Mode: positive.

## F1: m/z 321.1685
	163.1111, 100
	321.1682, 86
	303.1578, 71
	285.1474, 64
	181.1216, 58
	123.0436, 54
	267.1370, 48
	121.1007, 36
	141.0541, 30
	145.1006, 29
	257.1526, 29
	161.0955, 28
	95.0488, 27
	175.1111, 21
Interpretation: Likely formula C18H24O5 ([M+H]+, ion C18H25O5+). Estimated probability 0.97. Observed at 4.5 min.
Peak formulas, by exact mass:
  95.0488 = C6H7O+
  121.1007 = C9H13+
  123.0436 = C7H7O2+
  141.0541 = C7H9O3+
  145.1006 = C11H13+
  161.0955 = C11H13O+
  163.1111 = C11H15O+
  175.1111 = C12H15O+
  181.1216 = C11H17O2+
  257.1526 = C17H21O2+ (loss of CH2O2 + H2O)
  267.1370 = C18H19O2+ (loss of 3 H2O)
  285.1474 = C18H21O3+ (loss of 2 H2O)
  303.1578 = C18H23O4+ (loss of H2O)
  321.1682 = precursor
Ranked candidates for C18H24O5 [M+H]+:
  0.04 CC12CCC3C(CCC4(O)C(O)C(=O)C=CC34O)C1CCC2=O
  0.03 Tricycloalternarene L, CC(CCC(=O)O)C1=CCC2(C)OC3=C(CC12)C(=O)CCC3O
  0.03 Tricycloalternarene a, CC(CCC(=O)O)C1=CCC2(C)OC3=C(CC12)C(=O)C(O)CC3
  0.90 other

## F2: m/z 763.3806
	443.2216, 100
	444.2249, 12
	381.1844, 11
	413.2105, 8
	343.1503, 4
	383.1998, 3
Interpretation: No confident match or formula. Observed at 4.6 min.

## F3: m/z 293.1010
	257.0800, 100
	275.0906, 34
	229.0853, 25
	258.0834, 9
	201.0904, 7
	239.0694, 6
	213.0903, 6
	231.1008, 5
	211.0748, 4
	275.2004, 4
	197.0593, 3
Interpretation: Formula C15H16O6, ion [M+H]+. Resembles Altenuene (c12cc(OC)cc(O)c1C(=O)OC1(C)CC(O)C(O)C=C21) but not peak for peak; possibly an isomer. Observed at 4.6 min.
Peak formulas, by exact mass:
  197.0593 = C13H9O2+ (loss of C2H8O4)
  201.0904 = C13H13O2+ (loss of C2H4O4)
  211.0748 = C14H11O2+ (loss of CH6O4)
  213.0903 = C14H13O2+ (loss of CH4O4)
  229.0853 = C14H13O3+ (loss of CH2O2 + H2O)
  231.1008 = C14H15O3+ (loss of CH2O3)
  239.0694 = C15H11O3+ (loss of 3 H2O)
  257.0800 = C15H13O4+ (loss of 2 H2O)
  275.0906 = C15H15O5+ (loss of H2O)

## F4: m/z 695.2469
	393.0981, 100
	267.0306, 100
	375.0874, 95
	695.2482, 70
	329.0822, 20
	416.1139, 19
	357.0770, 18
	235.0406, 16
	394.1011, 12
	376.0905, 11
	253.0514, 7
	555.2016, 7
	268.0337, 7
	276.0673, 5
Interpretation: Unknown. Observed at 4.5 min.

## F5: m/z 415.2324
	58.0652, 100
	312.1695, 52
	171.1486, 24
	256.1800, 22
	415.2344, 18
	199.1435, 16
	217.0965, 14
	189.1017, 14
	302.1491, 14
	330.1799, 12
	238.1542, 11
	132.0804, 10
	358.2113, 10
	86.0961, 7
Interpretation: Tentoxin, C22H30N4O4, [M+H]+, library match (level 2). SMILES C(C)(C)CC1NC(=O)C(C)N(C)C(=O)CNC(=O)C(=Cc2ccccc2)N(C)C1=O No standard was run, so an isomer is possible. Class: Organic acids and derivatives > Carboxylic acids and derivatives. Observed at 4.6 min.
Peak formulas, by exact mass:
  58.0652 = C3H8N+
  86.0961 = C5H12N+
  132.0804 = C9H10N+
  171.1486 = C9H19N2O+
  189.1017 = C11H13N2O+
  199.1435 = C10H19N2O2+
  217.0965 = C12H13N2O2+
  238.1542 = C12H20N3O2+
  256.1800 = C16H22N3+
  302.1491 = C16H20N3O3+
  312.1695 = C18H22N3O2+
  330.1799 = C18H24N3O3+ (loss of C4H7NO)
  358.2113 = C20H28N3O3+ (loss of C2H3NO)
  415.2344 = precursor

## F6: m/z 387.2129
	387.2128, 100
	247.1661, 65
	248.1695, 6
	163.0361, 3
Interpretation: Likely formula C21H32O5 ([M+Na]+, ion C21H32NaO5+). Estimated probability 0.98. Observed at 4.6 min.
Peak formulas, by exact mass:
  247.1661 = C14H24NaO2+
  387.2128 = precursor
Ranked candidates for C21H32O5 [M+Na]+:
  0.22 Talarolutin B, CC1CC(=O)C2=C(O1)OC1(C)CCC3C(C)(C)C(O)CC(O)C3(C)C1C2
  0.11 Tricycloalternarene 6a, CC(CCC(O)C(C)(C)O)C1=CCC2(C)OC3=C(CC12)C(=O)CCC3O
  0.11 Tricycloalternarene E, CC(CO)CCCC(C)C1=CCC2(C)OC3=C(CC12O)C(=O)C(O)CC3
  0.08 Tricycloalternarene 6b, CC(CCC(O)C(C)(C)O)C1=CCC2(C)OC3=C(CC12)C(=O)C(O)CC3
  0.48 other

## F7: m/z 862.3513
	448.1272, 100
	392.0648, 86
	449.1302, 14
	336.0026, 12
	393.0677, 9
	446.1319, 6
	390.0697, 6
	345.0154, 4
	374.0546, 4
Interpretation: Unassigned. Observed at 4.6 min.

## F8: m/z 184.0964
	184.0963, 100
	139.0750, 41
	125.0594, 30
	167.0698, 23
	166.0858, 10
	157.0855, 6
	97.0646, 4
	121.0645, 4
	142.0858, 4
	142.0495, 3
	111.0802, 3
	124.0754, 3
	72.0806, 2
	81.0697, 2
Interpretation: Likely formula C9H13NO3 ([M+H]+, ion C9H14NO3+). Estimated probability 0.93. Observed at 4.5 min.
Peak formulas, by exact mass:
  72.0806 = C4H10N+
  81.0697 = C6H9+
  97.0646 = C6H9O+ (loss of C3H5NO2)
  111.0802 = C7H11O+ (loss of C2H3NO2)
  121.0645 = C8H9O+ (loss of CH5NO2)
  124.0754 = C7H10NO+ (loss of C2H4O2)
  125.0594 = C7H9O2+ (loss of C2H5NO)
  139.0750 = C8H11O2+ (loss of CH3NO)
  142.0495 = C6H8NO3+ (loss of C3H6)
  142.0858 = C7H12NO2+ (loss of C2H2O)
  157.0855 = C8H13O3+ (loss of HCN)
  166.0858 = C9H12NO2+ (loss of H2O)
  167.0698 = C9H11O3+ (loss of NH3)
  184.0963 = precursor
Ranked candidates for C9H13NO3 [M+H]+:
  0.15 3-Aipta, CC(=O)C1=C(O)C(C(C)C)NC1=O
  0.85 other

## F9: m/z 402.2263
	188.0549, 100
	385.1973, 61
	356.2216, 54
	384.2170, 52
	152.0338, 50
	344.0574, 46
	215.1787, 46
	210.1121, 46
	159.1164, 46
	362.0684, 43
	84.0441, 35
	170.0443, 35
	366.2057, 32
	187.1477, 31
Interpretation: Likely formula C23H31NO5 ([M+H]+, ion C23H32NO5+). Estimated probability 0.97. Observed at 4.6 min.
Peak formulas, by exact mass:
  84.0441 = C4H6NO+
  152.0338 = C7H6NO3+
  159.1164 = C12H15+
  170.0443 = C7H8NO4+
  187.1477 = C14H19+
  188.0549 = C7H10NO5+
  210.1121 = C11H16NO3+
  215.1787 = C16H23+
  356.2216 = C22H30NO3+ (loss of CH2O2)
  366.2057 = C23H28NO3+ (loss of 2 H2O)
  384.2170 = C23H30NO4+ (loss of H2O)

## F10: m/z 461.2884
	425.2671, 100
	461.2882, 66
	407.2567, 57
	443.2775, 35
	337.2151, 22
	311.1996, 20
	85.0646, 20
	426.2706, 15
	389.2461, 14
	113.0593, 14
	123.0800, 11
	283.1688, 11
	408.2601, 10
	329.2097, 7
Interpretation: Composition C27H41O6+; not identified further. Estimated probability 0.98. Observed at 4.4 min.
Peak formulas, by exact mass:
  85.0646 = C5H9O+
  113.0593 = C6H9O2+
  123.0800 = C8H11O+
  283.1688 = C19H23O2+
  311.1996 = C21H27O2+
  329.2097 = C21H29O3+
  389.2461 = C27H33O2+ (loss of H8O4)
  407.2567 = C27H35O3+ (loss of 3 H2O)
  425.2671 = C27H37O4+ (loss of 2 H2O)
  443.2775 = C27H39O5+ (loss of H2O)
  461.2882 = precursor

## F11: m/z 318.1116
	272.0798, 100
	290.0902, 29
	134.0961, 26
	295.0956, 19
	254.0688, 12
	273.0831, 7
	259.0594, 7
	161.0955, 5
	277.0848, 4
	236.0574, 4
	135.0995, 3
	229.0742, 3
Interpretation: No confident match or formula. Observed at 4.4 min.

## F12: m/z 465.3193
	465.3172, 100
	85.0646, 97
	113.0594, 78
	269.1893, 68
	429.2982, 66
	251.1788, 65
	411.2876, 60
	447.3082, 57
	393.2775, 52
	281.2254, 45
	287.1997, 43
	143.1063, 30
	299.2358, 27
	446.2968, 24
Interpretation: Composition C27H45O6+; not identified further. Estimated probability 0.99. Observed at 4.4 min.
Peak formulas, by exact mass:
  85.0646 = C5H9O+
  113.0594 = C6H9O2+
  143.1063 = C8H15O2+
  251.1788 = C19H23+
  287.1997 = C19H27O2+
  299.2358 = C21H31O+
  393.2775 = C27H37O2+ (loss of H8O4)
  411.2876 = C27H39O3+ (loss of 3 H2O)
  429.2982 = C27H41O4+ (loss of 2 H2O)
  447.3082 = C27H43O5+ (loss of H2O)
  465.3172 = precursor

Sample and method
Organism: Alternaria
Acquired on: Q Exactive
Preparation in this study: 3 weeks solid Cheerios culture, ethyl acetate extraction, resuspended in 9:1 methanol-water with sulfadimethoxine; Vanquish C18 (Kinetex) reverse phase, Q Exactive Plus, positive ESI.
Extract: ethyl acetate
Method: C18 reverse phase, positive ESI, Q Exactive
Time: 3 weeks
Material: fungal culture extract
Title: Chemical and Genetic Fungal Diversity
Accession: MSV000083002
